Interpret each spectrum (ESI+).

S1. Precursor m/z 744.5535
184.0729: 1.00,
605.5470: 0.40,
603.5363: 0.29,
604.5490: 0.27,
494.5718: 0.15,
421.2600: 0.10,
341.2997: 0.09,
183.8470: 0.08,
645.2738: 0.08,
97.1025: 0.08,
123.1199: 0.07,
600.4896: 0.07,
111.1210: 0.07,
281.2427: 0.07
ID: Composition C41H79NO8P+; not identified further. Likely class: Glycerophospholipids. (p = 0.96). Retention 11.7 min.
Peak assignments: 603.5363 = C39H71O4+ loss of C2H8NO4P | 605.5470 = C39H73O4+ loss of C2H6NO4P

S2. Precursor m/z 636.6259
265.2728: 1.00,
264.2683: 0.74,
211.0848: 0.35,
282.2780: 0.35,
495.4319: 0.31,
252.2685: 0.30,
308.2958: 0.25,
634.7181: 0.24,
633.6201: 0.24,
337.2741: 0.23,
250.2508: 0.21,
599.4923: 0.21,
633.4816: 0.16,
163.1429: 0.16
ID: Level 3: Cer 18:1;O2/23:0 | C41H81NO3 | [M+H]+. Retention 11.3 min.
Peak assignments: 252.2685 = C17H34N+ | 264.2683 = C18H34N+ | 282.2780 = C18H36NO+ | 308.2958 = C20H38NO+ | 337.2741 = C21H37O3+

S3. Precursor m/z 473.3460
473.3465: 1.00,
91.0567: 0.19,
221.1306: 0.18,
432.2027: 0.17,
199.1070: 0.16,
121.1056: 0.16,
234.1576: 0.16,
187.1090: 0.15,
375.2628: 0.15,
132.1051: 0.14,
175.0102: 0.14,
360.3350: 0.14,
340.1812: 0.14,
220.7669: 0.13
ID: Unassigned. Retention 7.6 min.

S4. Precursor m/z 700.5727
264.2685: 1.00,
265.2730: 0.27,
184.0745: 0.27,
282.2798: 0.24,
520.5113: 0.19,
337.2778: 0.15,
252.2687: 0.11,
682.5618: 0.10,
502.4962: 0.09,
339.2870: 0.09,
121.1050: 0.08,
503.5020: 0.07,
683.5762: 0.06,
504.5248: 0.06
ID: Fragments are those of a hexosylceramide. Mass fits HexCer 18:1;O2/16:0, C40H77NO8, as [M+H]+. Retention 11.1 min.
Peak assignments: 252.2687 = C17H34N+ | 264.2685 = C18H34N+ | 282.2798 = C18H36NO+ | 337.2778 = C24H35N+• | 339.2870 = C21H39O3+ | 502.4962 = C34H64NO+ loss of C6H14O7 | 520.5113 = C34H66NO2+ loss of C6H12O6 | 682.5618 = C40H76NO7+ loss of H2O

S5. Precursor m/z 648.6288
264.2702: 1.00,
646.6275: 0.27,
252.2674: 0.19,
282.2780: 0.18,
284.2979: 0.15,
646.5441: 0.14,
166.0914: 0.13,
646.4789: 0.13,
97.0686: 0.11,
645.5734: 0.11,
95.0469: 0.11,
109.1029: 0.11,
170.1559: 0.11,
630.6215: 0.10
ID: Head-group and chain ions give ceramide: Cer 18:1;O2/24:1, C42H81NO3, [M+H]+. Retention 12.2 min.
Peak assignments: 252.2674 = C17H34N+ | 282.2780 = C18H36NO+ | 630.6215 = C42H80NO2+ loss of H2O

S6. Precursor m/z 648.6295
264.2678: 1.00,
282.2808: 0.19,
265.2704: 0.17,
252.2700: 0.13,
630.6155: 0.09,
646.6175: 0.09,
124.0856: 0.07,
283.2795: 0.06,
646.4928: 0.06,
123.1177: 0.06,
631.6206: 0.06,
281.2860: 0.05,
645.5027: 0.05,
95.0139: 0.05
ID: Lipid: Cer 18:1;O2/24:1 (C42H81NO3, [M+H]+). Retention 12.7 min.
Peak assignments: 123.1177 = C9H15+ | 264.2678 = C18H34N+ | 630.6155 = C42H80NO2+ loss of H2O

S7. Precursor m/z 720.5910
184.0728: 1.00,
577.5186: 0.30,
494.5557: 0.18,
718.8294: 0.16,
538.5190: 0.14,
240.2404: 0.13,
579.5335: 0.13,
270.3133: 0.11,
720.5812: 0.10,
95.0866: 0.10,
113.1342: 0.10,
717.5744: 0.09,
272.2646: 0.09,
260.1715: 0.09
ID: Level 3: PC O-32:0 | C40H82NO7P | [M+H]+. Sum composition; the individual chains are not resolved. Retention 11.3 min.
Peak assignments: 538.5190 = C34H68NO3+ loss of C6H15O4P | 577.5186 = C37H69O4+ loss of C3H14NO3P | 579.5335 = C37H71O4+ loss of C3H12NO3P | 720.5812 = precursor

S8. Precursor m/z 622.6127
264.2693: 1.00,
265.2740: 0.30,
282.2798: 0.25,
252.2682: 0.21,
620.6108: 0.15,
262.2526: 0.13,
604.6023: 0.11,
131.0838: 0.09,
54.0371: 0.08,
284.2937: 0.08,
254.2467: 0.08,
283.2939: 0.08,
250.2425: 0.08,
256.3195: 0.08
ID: Lipid: Cer 18:1;O2/22:0 (C40H79NO3, [M+H]+). Retention 13.0 min.
Peak assignments: 252.2682 = C17H34N+ | 254.2467 = C16H32NO+ | 262.2526 = C18H32N+ | 264.2693 = C18H34N+ | 282.2798 = C18H36NO+ | 284.2937 = C18H38NO+ | 604.6023 = C40H78NO2+ loss of H2O

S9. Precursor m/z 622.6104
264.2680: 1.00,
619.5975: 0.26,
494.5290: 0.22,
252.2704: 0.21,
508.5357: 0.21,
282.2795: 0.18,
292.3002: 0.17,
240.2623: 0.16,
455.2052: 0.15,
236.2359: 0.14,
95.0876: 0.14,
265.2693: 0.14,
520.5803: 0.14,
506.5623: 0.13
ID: Lipid: Cer 18:1;O2/22:0 (C40H79NO3, [M+H]+). Retention 12.5 min.
Peak assignments: 236.2359 = C16H30N+ | 264.2680 = C18H34N+ | 282.2795 = C18H36NO+ | 292.3002 = C20H38N+ | 494.5290 = C33H68NO+ loss of C7H12O2 | 506.5623 = C35H72N+ loss of C5H8O3 | 520.5803 = C36H74N+ loss of C4H6O3

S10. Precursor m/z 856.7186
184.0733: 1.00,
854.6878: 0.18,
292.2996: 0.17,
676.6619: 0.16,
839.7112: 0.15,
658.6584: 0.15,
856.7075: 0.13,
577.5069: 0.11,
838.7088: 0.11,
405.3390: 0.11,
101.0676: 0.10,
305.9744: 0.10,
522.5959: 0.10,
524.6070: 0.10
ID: Lipid: PC O-42:2 (C50H98NO7P, [M+H]+). Retention 9.6 min.
Peak assignments: 292.2996 = C20H38N+ | 405.3390 = C29H43N+• | 522.5959 = C36H76N+ | 676.6619 = C44H86NO3+ loss of C6H13O4P | 838.7088 = C50H97NO6P+ loss of H2O | 856.7075 = precursor

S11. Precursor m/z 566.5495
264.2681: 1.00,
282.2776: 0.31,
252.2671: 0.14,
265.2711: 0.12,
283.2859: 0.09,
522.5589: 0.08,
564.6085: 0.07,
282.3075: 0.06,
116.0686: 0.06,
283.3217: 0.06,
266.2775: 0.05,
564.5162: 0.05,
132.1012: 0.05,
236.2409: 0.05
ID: Cer 18:1;O2/18:0, C36H71NO3, [M+H]+; ceramide by its class-specific fragments. Retention 11.8 min.
Peak assignments: 132.1012 = C6H14NO2+ | 252.2671 = C17H34N+ | 264.2681 = C18H34N+ | 282.2776 = C18H36NO+ | 522.5589 = C35H72NO+ loss of CO2

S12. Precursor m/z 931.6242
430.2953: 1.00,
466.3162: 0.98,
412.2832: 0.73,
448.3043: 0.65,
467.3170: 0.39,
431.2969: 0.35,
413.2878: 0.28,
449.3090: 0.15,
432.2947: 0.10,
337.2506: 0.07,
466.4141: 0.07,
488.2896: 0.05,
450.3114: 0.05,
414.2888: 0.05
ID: Composition C52H87N2O12+; not identified further. (p = 1.00). Retention 5.0 min.
Peak assignments: 337.2506 = C24H33O+ | 412.2832 = C26H38NO3+ | 430.2953 = C26H40NO4+ | 432.2947 = C22H42NO7+ | 448.3043 = C26H42NO5+ | 466.3162 = C26H44NO6+

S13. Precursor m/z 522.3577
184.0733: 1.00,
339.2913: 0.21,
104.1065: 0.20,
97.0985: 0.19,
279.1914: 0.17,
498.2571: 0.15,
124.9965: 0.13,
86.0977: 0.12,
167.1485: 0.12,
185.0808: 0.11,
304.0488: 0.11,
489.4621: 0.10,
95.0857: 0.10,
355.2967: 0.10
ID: Level 3: LPC 18:1 | C26H52NO7P | [M+H]+. Retention 6.7 min.
Peak assignments: 95.0857 = C7H11+ | 104.1065 = C5H14NO+ | 185.0808 = C9H13O4+ | 339.2913 = C24H37N+• | 355.2967 = C25H39O+ loss of CH14NO6P

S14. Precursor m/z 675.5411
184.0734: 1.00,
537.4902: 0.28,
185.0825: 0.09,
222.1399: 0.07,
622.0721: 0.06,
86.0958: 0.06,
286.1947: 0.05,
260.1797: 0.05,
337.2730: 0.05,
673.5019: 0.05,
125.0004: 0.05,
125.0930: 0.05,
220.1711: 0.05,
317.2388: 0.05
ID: Lipid: SM 32:1;O2 (C37H75N2O6P, [M+H]+). Retention 10.4 min.
Peak assignments: 86.0958 = C5H12N+ | 125.0004 = C2H6O4P+ | 337.2730 = C21H37O3+

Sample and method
Species named by the depositors: Pseudomonas aeruginosa group
Acquired on: maXis
Material: sputum culture in artificial CF medium
Setting: pH 8.5
Health: cystic fibrosis
Study: WinCF pH Experiments
MassIVE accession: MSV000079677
